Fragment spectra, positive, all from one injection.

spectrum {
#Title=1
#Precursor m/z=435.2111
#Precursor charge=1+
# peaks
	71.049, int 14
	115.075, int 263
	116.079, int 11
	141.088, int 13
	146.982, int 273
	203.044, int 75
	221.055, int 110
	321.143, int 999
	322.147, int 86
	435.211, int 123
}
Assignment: Likely formula C18H37O8P ([M+Na]+, ion C18H37NaO8P+). Likely class: Organic phosphoric acids and derivatives. Observed at 6.4 min.
Peak formulas, by exact mass: 115.075: C6H11O2+; 146.982: C2H5NaO4P+; 203.044: C6H13NaO4P+; 221.055: C6H15NaO5P+; 321.143: C12H27NaO6P+; 435.211: precursor
Candidates for C18H37O8P [M+Na]+, with the chance of each: bis(2-butoxyethyl) 2-(4-oxobutoxy)ethyl phosphate, CCCCOCCOP(=O)(OCCOCCCC)OCCOCCCC=O: 11%; CCCCOCCOP(=O)(OCCOCCCC)OCCOC(=O)CCC (in silico): 8%; CCCCOCCOP(=O)(OCCOCCCC)OCCOC(=O)C(C)C (in silico): 3%; something else: 78%

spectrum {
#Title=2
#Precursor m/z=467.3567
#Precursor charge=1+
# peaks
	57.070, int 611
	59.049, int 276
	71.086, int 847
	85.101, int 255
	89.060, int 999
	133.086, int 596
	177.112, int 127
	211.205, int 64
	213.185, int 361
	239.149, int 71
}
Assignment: Likely formula C24H50O8 ([M+H]+, ion C24H51O8+). Likely class: Organooxygen compounds. Observed at 6.4 min.
Peak formulas, by exact mass: 57.070: C4H9+; 59.049: C3H7O+; 71.086: C5H11+; 85.101: C6H13+; 89.060: C4H9O2+; 177.112: C8H17O4+; 211.205: C14H27O+; 213.185: C13H25O2+; 239.149: C10H23O6+

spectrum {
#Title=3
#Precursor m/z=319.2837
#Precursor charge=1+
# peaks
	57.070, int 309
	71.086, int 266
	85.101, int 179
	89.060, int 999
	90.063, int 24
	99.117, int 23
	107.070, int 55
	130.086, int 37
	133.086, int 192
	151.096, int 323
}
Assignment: Triethylene Glycol Monododecyl Ether, C18H38O4, [M+H]+, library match (level 2). SMILES CCCCCCCCCCCCOCCOCCOCCO The spectrum does not place double bonds or branches. Observed at 6.5 min.
Peak formulas, by exact mass: 57.070: C4H9+; 71.086: C5H11+; 85.101: C6H13+; 99.117: C7H15+; 107.070: C4H11O3+; 151.096: C6H15O4+

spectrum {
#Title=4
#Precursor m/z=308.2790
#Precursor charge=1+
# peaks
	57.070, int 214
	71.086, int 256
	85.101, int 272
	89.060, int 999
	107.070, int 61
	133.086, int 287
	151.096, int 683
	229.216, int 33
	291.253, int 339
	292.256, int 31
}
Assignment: Likely formula C16H34O4 ([M+NH4]+, ion C16H38NO4+). Likely class: Organooxygen compounds. Observed at 6.5 min.
Peak formulas, by exact mass: 57.070: C4H9+; 71.086: C5H11+; 85.101: C6H13+; 107.070: C4H11O3+; 151.096: C6H15O4+; 291.253: C16H35O4+ loss of NH3
Candidates for C16H34O4 [M+NH4]+, with the chance of each: 2-[2-(2-decoxyethoxy)ethoxy]ethanol, CCCCCCCCCCOCCOCCOCCO: 49%; 2-[2-[2-(8-methylnonoxy)ethoxy]ethoxy]ethanol, CC(C)CCCCCCCOCCOCCOCCO: 14%; 2-[2-[2-(3-methylnonoxy)ethoxy]ethoxy]ethanol, CCCCCCC(C)CCOCCOCCOCCO: 6%; 2-[2-[2-(7-methylnonoxy)ethoxy]ethoxy]ethanol, CCC(C)CCCCCCOCCOCCOCCO: 4%; something else: 27%

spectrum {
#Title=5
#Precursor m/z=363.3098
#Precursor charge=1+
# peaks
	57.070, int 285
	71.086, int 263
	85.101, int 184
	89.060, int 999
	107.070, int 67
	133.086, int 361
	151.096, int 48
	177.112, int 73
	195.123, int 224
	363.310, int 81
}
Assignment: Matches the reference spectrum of 3,6,9,12-Tetraoxatetracosan-1-ol. Formula C20H42O5, ion [M+H]+, structure CCCCCCCCCCCCOCCOCCOCCOCCO. Chain, branch and double-bond positions are not determined. Observed at 6.5 min.
Peak formulas, by exact mass: 57.070: C4H9+; 71.086: C5H11+; 85.101: C6H13+; 107.070: C4H11O3+; 151.096: C6H15O4+; 195.123: C8H19O5+; 363.310: precursor

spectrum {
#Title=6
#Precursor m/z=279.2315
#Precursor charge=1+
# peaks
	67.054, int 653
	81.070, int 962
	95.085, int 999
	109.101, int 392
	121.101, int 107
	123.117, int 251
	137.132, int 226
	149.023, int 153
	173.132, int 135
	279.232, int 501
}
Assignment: Composition C18H31O2+; not identified further. Likely class: Fatty Acyls. Observed at 6.5 min.
Peak formulas, by exact mass: 67.054: C5H7+; 81.070: C6H9+; 95.085: C7H11+; 109.101: C8H13+; 121.101: C9H13+; 123.117: C9H15+; 137.132: C10H17+; 279.232: precursor

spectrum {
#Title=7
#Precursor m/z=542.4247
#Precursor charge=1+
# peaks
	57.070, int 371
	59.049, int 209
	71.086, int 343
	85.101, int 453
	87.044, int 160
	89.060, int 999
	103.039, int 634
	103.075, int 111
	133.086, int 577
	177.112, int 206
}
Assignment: Composition C27H60NO9+; not identified further. Likely class: Organooxygen compounds. Observed at 6.5 min.
Peak formulas, by exact mass: 57.070: C4H9+; 59.049: C3H7O+; 71.086: C5H11+; 85.101: C6H13+; 87.044: C4H7O2+; 89.060: C4H9O2+; 103.039: C4H7O3+; 103.075: C5H11O2+; 177.112: C8H17O4+

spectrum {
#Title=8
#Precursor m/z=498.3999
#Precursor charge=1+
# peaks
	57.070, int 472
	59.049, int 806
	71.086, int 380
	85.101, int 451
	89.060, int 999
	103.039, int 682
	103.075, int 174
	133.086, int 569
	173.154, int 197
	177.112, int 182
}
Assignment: Likely formula C25H52O8 ([M+NH4]+, ion C25H56NO8+). Likely class: Organooxygen compounds. Observed at 6.5 min.
Peak formulas, by exact mass: 57.070: C4H9+; 59.049: C3H7O+; 71.086: C5H11+; 85.101: C6H13+; 89.060: C4H9O2+; 103.039: C4H7O3+; 103.075: C5H11O2+; 173.154: C10H21O2+; 177.112: C8H17O4+
Candidates for C25H52O8 [M+NH4]+, with the chance of each: CCCCCCCCCCCOCCOCCOCCOCCOCCOCCOCCO: 43%; CCCCCCCCCCOCC(C)OCCOCCOCCOCCOCCOCCO: 4%; something else: 53%

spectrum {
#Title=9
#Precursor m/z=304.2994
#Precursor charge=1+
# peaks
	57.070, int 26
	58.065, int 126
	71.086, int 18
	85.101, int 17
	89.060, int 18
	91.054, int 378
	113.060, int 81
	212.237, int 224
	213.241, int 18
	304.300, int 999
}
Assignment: Benzododecinium, CCCCCCCCCCCC[N+](C)(C)Cc1ccccc1 or a close isomer (C21H38N, [M]+). Likely class: Benzene and substituted derivatives. Observed at 6.6 min.
Peak formulas, by exact mass: 57.070: C4H9+; 58.065: C3H8N+; 71.086: C5H11+; 85.101: C6H13+; 91.054: C7H7+; 212.237: C14H30N+ loss of C7H8; 304.300: precursor
Candidates for C21H38N [M]+, with the chance of each: Benzododecinium, CCCCCCCCCCCC[N+](C)(C)Cc1ccccc1: 48%; something else: 52%

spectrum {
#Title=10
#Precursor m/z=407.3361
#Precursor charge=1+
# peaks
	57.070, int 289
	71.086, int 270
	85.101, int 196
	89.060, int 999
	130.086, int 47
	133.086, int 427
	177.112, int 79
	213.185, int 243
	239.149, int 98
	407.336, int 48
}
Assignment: Putatively Laureth-5 (C22H46O6, [M+H]+): CCCCCCCCCCCCOCCOCCOCCOCCOCCO Branching and double-bond position are not determined by this spectrum. Compound class: Organic oxygen compounds / Organooxygen compounds. Observed at 6.6 min.
Peak formulas, by exact mass: 57.070: C4H9+; 71.086: C5H11+; 85.101: C6H13+; 239.149: C10H23O6+; 407.336: precursor

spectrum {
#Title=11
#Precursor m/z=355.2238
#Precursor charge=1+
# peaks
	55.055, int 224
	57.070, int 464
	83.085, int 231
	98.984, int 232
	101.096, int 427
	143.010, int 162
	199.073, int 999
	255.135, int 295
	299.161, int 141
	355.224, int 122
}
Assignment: Likely formula C16H35O6P ([M+H]+, ion C16H36O6P+). Observed at 6.6 min.
Peak formulas, by exact mass: 55.055: C4H7+; 57.070: C4H9+; 83.085: C6H11+; 98.984: H4O4P+; 101.096: C6H13O+; 143.010: C2H8O5P+; 199.073: C6H16O5P+; 255.135: C10H24O5P+; 299.161: C12H28O6P+ loss of C4H8; 355.224: precursor
Candidates for C16H35O6P [M+H]+, with the chance of each: CCCCOCCOP(=O)(OCCCC)OCCOCCCC (in silico): 22%; something else: 78%

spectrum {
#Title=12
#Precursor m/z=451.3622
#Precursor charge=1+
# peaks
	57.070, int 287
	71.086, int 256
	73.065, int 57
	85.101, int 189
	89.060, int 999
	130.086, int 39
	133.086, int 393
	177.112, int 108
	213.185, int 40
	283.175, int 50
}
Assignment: Composition C24H51O7+; not identified further. Likely class: Organooxygen compounds. Observed at 6.6 min.
Peak formulas, by exact mass: 57.070: C4H9+; 71.086: C5H11+; 73.065: C4H9O+; 85.101: C6H13+; 213.185: C13H25O2+; 283.175: C12H27O7+

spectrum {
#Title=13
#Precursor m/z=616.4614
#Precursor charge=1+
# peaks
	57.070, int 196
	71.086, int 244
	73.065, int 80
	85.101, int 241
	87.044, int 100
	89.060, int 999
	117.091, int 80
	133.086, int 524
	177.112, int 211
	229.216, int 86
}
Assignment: Composition C30H66NO11+; not identified further. Likely class: Organooxygen compounds. Observed at 6.6 min.
Peak formulas, by exact mass: 57.070: C4H9+; 71.086: C5H11+; 73.065: C4H9O+; 85.101: C6H13+; 87.044: C4H7O2+; 89.060: C4H9O2+; 117.091: C6H13O2+; 177.112: C8H17O4+; 229.216: C14H29O2+

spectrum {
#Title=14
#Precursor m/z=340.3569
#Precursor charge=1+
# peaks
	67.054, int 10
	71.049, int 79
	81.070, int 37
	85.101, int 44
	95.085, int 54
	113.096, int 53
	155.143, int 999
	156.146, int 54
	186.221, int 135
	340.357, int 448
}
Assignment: Composition C22H46NO+; not identified further. Observed at 6.6 min.
Peak formulas, by exact mass: 71.049: C4H7O+; 85.101: C6H13+; 95.085: C7H11+; 113.096: C7H13O+; 155.143: C10H19O+; 186.221: C12H28N+; 340.357: precursor

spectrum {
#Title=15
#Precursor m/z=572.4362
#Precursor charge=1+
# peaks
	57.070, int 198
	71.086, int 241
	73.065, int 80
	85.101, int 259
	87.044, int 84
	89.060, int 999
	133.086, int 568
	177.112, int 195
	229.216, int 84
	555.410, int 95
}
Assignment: Composition C28H62NO10+; not identified further. Likely class: Organooxygen compounds. Observed at 6.7 min.
Peak formulas, by exact mass: 57.070: C4H9+; 71.086: C5H11+; 73.065: C4H9O+; 85.101: C6H13+; 87.044: C4H7O2+; 89.060: C4H9O2+; 177.112: C8H17O4+; 229.216: C14H29O2+; 555.410: C28H59O10+ loss of NH3

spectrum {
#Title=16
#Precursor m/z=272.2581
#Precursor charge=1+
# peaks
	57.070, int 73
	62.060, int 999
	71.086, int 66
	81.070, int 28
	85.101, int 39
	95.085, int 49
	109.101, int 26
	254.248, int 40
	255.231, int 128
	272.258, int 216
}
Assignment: Myristoyl Ethanolamide, C16H33NO2, [M+H]+, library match (level 2). SMILES CCCCCCCCCCCCCC(=O)NCCO Chain isomers are possible. Observed at 6.7 min.
Peak formulas, by exact mass: 57.070: C4H9+; 62.060: C2H8NO+; 71.086: C5H11+; 81.070: C6H9+; 85.101: C6H13+; 95.085: C7H11+; 254.248: C16H32NO+ loss of H2O; 272.258: precursor

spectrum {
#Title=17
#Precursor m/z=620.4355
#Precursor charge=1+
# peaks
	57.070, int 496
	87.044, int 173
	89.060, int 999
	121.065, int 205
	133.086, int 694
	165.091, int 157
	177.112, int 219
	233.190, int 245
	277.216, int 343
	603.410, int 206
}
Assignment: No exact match. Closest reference: Nonoxynol-9, CCCCCCCCCc1ccc(OCCOCCOCCOCCOCCOCCOCCOCCOCCO)cc1 ([M+NH4]+ 634.4525), shifted by -14.0157 (-CH2). So [M+NH4]+ of C32H58O10. Likely change: one CH2 fewer (demethylated form or lower homolog). The formula is firmer than the structure. Observed at 6.7 min.
Peak formulas, by exact mass: 57.070: C4H9+; 87.044: C4H7O2+; 89.060: C4H9O2+; 121.065: C8H9O+; 165.091: C10H13O2+; 177.112: C8H17O4+; 233.190: C16H25O+; 277.216: C18H29O2+; 603.410: C32H59O10+ loss of NH3

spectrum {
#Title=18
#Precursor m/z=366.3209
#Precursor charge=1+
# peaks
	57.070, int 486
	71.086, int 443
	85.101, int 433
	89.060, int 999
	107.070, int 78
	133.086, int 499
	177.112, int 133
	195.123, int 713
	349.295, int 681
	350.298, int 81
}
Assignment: Likely formula C19H40O5 ([M+NH4]+, ion C19H44NO5+). Likely class: Organooxygen compounds. Observed at 6.7 min.
Peak formulas, by exact mass: 57.070: C4H9+; 71.086: C5H11+; 85.101: C6H13+; 107.070: C4H11O3+; 195.123: C8H19O5+; 349.295: C19H41O5+ loss of NH3
Candidates for C19H40O5 [M+NH4]+, with the chance of each: 2-[2-[2-(2-undecoxyethoxy)ethoxy]ethoxy]ethanol, CCCCCCCCCCCOCCOCCOCCOCCO: 50%; 2-[2-[2-[2-(9-methyldecoxy)ethoxy]ethoxy]ethoxy]ethanol, CC(C)CCCCCCCCOCCOCCOCCOCCO: 4%; something else: 46%

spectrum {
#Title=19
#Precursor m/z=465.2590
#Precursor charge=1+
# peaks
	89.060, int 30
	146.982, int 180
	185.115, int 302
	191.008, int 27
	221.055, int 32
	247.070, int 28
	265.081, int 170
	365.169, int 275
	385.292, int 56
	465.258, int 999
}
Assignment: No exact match. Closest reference: a known compound, CCCCOCCOP(=O)(OCCOCCCC)OCCOCCC(C)O ([M+Na]+ 437.2275), shifted by +28.0313 (+C2H4). Likely C20H43O8P, observed as [M+Na]+. The link is tentative. Observed at 6.7 min.
Peak formulas, by exact mass: 146.982: C2H5NaO4P+; 185.115: C8H18NaO3+; 221.055: C6H15NaO5P+; 247.070: C8H17NaO5P+; 265.081: C8H19NaO6P+; 365.169: C14H31NaO7P+; 465.258: precursor

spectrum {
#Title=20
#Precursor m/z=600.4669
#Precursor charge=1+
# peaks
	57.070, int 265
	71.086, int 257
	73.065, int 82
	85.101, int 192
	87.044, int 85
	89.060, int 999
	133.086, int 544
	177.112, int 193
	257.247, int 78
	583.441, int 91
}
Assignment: Composition C30H66NO10+; not identified further. Likely class: Organooxygen compounds. Observed at 6.7 min.
Peak formulas, by exact mass: 57.070: C4H9+; 71.086: C5H11+; 73.065: C4H9O+; 85.101: C6H13+; 87.044: C4H7O2+; 89.060: C4H9O2+; 177.112: C8H17O4+; 257.247: C16H33O2+; 583.441: C30H63O10+ loss of NH3

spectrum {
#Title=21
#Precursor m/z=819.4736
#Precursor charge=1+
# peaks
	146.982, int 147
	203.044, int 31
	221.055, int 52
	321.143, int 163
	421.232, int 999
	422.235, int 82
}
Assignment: Composition C36H78NaO14P2+; not identified further. Likely class: Organic phosphoric acids and derivatives. Observed at 6.7 min.
Peak formulas, by exact mass: 221.055: C6H15NaO5P+; 321.143: C12H27NaO6P+; 421.232: C18H39NaO7P+

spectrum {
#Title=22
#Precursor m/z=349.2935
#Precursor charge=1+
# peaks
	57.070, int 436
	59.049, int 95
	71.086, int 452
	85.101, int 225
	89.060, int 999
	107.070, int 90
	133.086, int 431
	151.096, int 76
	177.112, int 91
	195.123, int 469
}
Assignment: Composition C19H41O5+; not identified further. Likely class: Organooxygen compounds. Observed at 6.9 min.
Peak formulas, by exact mass: 57.070: C4H9+; 59.049: C3H7O+; 71.086: C5H11+; 85.101: C6H13+; 107.070: C4H11O3+; 151.096: C6H15O4+; 195.123: C8H19O5+

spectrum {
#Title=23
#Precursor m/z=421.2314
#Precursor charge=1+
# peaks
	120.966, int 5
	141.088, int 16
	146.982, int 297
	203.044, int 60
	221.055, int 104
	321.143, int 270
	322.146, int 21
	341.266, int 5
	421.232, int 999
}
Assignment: Likely formula C18H39O7P ([M+Na]+, ion C18H39NaO7P+). Likely class: Organic phosphoric acids and derivatives. Observed at 6.9 min.
Peak formulas, by exact mass: 141.088: C6H14NaO2+; 146.982: C2H5NaO4P+; 203.044: C6H13NaO4P+; 221.055: C6H15NaO5P+; 321.143: C12H27NaO6P+; 421.232: precursor
Candidates for C18H39O7P [M+Na]+, with the chance of each: Tri(butoxyethyl)phosphate, CCCCOCCOP(=O)(OCCOCCCC)OCCOCCCC: 17%; something else: 83%

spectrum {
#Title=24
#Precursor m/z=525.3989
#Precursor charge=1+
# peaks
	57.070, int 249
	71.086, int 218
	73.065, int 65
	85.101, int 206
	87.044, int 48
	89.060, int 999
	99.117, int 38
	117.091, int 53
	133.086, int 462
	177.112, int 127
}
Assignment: Composition C27H57O9+; not identified further. Likely class: Organooxygen compounds. Observed at 6.9 min.
Peak formulas, by exact mass: 57.070: C4H9+; 71.086: C5H11+; 73.065: C4H9O+; 85.101: C6H13+; 87.044: C4H7O2+; 89.060: C4H9O2+; 117.091: C6H13O2+; 177.112: C8H17O4+

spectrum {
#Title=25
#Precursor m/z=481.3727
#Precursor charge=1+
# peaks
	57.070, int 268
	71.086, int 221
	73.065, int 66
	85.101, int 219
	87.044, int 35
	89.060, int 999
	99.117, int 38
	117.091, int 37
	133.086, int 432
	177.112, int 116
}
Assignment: Composition C25H53O8+; not identified further. Likely class: Organooxygen compounds. Observed at 6.9 min.
Peak formulas, by exact mass: 57.070: C4H9+; 71.086: C5H11+; 73.065: C4H9O+; 85.101: C6H13+; 89.060: C4H9O2+; 177.112: C8H17O4+

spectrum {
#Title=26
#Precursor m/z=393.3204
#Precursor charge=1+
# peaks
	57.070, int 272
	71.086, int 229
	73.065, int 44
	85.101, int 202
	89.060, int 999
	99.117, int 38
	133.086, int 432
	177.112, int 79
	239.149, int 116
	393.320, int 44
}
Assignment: Composition C21H45O6+; not identified further. Likely class: Organooxygen compounds. Observed at 6.9 min.
Peak formulas, by exact mass: 57.070: C4H9+; 71.086: C5H11+; 73.065: C4H9O+; 85.101: C6H13+; 239.149: C10H23O6+; 393.320: precursor

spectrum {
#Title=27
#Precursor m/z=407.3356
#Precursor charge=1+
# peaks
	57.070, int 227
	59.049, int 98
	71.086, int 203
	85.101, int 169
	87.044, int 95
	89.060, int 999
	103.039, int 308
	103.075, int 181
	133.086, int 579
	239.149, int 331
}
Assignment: Tentative: Laureth-5 (C22H46O6, [M+H]+), CCCCCCCCCCCCOCCOCCOCCOCCOCCO, or a close isomer. Chain, branch and double-bond positions are not determined. Observed at 6.9 min.
Peak formulas, by exact mass: 57.070: C4H9+; 71.086: C5H11+; 85.101: C6H13+; 87.044: C4H7O2+; 239.149: C10H23O6+

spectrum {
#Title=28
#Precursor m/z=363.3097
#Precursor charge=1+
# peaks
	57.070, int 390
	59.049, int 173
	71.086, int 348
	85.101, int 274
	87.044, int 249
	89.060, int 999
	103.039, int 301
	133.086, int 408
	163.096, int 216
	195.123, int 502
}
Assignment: C20H42O5, [M+H]+: 3,6,9,12-Tetraoxatetracosan-1-ol or an isomer (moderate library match). CCCCCCCCCCCCOCCOCCOCCOCCO Branching and double-bond position are not determined by this spectrum. Observed at 7.0 min.
Peak formulas, by exact mass: 57.070: C4H9+; 71.086: C5H11+; 85.101: C6H13+; 87.044: C4H7O2+; 195.123: C8H19O5+

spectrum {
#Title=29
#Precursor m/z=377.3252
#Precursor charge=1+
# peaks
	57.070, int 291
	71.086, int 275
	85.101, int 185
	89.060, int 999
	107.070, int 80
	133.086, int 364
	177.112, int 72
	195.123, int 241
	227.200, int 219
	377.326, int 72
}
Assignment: Composition C21H45O5+; not identified further. Likely class: Organooxygen compounds. Observed at 7.0 min.
Peak formulas, by exact mass: 57.070: C4H9+; 71.086: C5H11+; 85.101: C6H13+; 107.070: C4H11O3+; 195.123: C8H19O5+; 377.326: precursor

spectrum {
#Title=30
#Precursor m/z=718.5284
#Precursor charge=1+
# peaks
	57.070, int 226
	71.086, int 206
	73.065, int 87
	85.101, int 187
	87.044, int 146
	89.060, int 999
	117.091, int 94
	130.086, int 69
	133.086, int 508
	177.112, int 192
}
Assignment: Likely formula C35H72O13 ([M+NH4]+, ion C35H76NO13+). Likely class: Organooxygen compounds. Observed at 7.0 min.
Peak formulas, by exact mass: 57.070: C4H9+; 71.086: C5H11+; 73.065: C4H9O+; 85.101: C6H13+; 87.044: C4H7O2+; 89.060: C4H9O2+; 117.091: C6H13O2+; 177.112: C8H17O4+
Candidates for C35H72O13 [M+NH4]+, with the chance of each: CCCCCCCCCCCOCCOCCOCCOCCOCCOCCOCCOCCOCCOCCOCCOCCO: 48%; something else: 52%

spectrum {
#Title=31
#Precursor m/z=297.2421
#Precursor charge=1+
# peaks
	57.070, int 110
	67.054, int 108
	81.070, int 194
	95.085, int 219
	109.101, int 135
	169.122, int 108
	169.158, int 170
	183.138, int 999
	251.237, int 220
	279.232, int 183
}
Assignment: Composition C18H33O3+; not identified further. Observed at 7.0 min.
Peak formulas, by exact mass: 57.070: C4H9+; 67.054: C5H7+; 81.070: C6H9+; 95.085: C7H11+; 109.101: C8H13+; 169.122: C10H17O2+; 169.158: C11H21O+; 183.138: C11H19O2+; 251.237: C17H31O+ loss of CH2O2; 279.232: C18H31O2+ loss of H2O

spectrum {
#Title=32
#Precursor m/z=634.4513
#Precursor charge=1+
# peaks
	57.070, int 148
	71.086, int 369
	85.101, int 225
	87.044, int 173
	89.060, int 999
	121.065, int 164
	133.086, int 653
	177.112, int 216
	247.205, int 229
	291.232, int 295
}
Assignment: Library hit: Nonoxynol-9; C33H60O10; [M+NH4]+; CCCCCCCCCc1ccc(OCCOCCOCCOCCOCCOCCOCCOCCOCCO)cc1. A positional isomer or stereoisomer could give the same spectrum. Observed at 7.0 min.
Peak formulas, by exact mass: 57.070: C4H9+ (*CCCC); 71.086: C5H11+ (*CCCCC); 85.101: C6H13+ (*CCCCCC); 87.044: C4H7O2+; 89.060: C4H9O2+ (*CCOCCO); 121.065: C8H9O+; 177.112: C8H17O4+ (*CCOCCOCCOCCO); 247.205: C17H27O+ (*CCOc1ccc(CCCCCCCCC)cc1); 291.232: C19H31O2+ (*CCOCCOc1ccc(CCCCCCCCC)cc1)

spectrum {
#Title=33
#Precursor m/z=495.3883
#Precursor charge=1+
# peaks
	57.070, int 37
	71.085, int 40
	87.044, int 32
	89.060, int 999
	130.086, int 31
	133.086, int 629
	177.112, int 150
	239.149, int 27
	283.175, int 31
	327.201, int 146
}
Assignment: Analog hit: Laureth-5 | CCCCCCCCCCCCOCCOCCOCCOCCOCCO | [M+H]+ | delta +88.0524 | +C4H8O2. That gives C26H54O8 ([M+H]+). The scaffold is a hypothesis. Observed at 7.2 min.
Peak formulas, by exact mass: 57.070: C4H9+; 71.085: C5H11+; 89.060: C4H9O2+; 177.112: C8H17O4+; 239.149: C10H23O6+; 283.175: C12H27O7+; 327.201: C14H31O8+

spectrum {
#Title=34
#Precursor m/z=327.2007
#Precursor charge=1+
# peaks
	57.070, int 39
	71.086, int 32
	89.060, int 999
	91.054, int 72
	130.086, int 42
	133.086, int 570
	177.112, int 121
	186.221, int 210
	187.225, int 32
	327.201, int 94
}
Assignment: Composition C14H31O8+; not identified further. Observed at 7.2 min.
Peak formulas, by exact mass: 89.060: C4H9O2+; 91.054: C7H7+; 177.112: C8H17O4+; 327.201: precursor

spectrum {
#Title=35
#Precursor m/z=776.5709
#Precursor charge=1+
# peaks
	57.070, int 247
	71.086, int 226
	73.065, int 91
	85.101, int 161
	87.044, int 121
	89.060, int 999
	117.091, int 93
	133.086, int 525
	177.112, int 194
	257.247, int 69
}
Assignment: Likely formula C38H78O14 ([M+NH4]+, ion C38H82NO14+). Likely class: Organooxygen compounds. Observed at 7.2 min.
Peak formulas, by exact mass: 57.070: C4H9+; 71.086: C5H11+; 73.065: C4H9O+; 85.101: C6H13+; 87.044: C4H7O2+; 89.060: C4H9O2+; 117.091: C6H13O2+; 177.112: C8H17O4+; 257.247: C16H33O2+
Candidates for C38H78O14 [M+NH4]+, with the chance of each: CCCCCCCCCCCCOCCOCCOCCOCCOCCOCCOCCOCCOCCOCCOCCOCCOCCO: 47%; something else: 53%

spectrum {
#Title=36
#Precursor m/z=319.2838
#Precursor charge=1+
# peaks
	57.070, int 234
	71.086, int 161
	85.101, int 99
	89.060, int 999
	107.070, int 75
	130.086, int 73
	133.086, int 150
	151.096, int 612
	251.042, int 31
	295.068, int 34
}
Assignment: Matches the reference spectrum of Triethylene Glycol Monododecyl Ether. Formula C18H38O4, ion [M+H]+, structure CCCCCCCCCCCCOCCOCCOCCO. Branching and double-bond position are not determined by this spectrum. Observed at 7.2 min.
Peak formulas, by exact mass: 57.070: C4H9+; 71.086: C5H11+; 85.101: C6H13+; 107.070: C4H11O3+; 151.096: C6H15O4+

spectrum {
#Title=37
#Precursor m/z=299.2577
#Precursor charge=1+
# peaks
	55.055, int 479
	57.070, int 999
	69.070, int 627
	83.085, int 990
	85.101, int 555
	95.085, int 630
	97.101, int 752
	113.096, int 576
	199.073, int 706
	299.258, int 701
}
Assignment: Composition C18H35O3+; not identified further. Likely class: Fatty Acyls. Observed at 7.2 min.
Peak formulas, by exact mass: 55.055: C4H7+; 57.070: C4H9+; 69.070: C5H9+; 83.085: C6H11+; 85.101: C6H13+; 95.085: C7H11+; 97.101: C7H13+; 113.096: C7H13O+; 299.258: precursor

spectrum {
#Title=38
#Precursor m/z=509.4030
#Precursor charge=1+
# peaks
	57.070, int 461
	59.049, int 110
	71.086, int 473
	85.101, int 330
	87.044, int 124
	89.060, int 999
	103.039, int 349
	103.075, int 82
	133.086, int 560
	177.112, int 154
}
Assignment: Likely formula C27H56O8 ([M+H]+, ion C27H57O8+). Likely class: Organooxygen compounds. Observed at 7.3 min.
Peak formulas, by exact mass: 57.070: C4H9+; 59.049: C3H7O+; 71.086: C5H11+; 85.101: C6H13+; 87.044: C4H7O2+; 103.039: C4H7O3+; 103.075: C5H11O2+
Candidates for C27H56O8 [M+H]+, with the chance of each: CCCCCCCCCCCCCOCCOCCOCCOCCOCCOCCOCCO: 30%; CC(C)CCCCCCCCCCOCCOCCOCCOCCOCCOCCOCCO: 10%; something else: 60%

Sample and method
Source given for the study: built environment
Mass spectrometer: Q Exactive
Surface location: elevatorFloor
Extract: 50% ethanol
Method: C18 positive ESI Q Exactive Plus
Setting: research building
Material: linoleum surface swab
Study: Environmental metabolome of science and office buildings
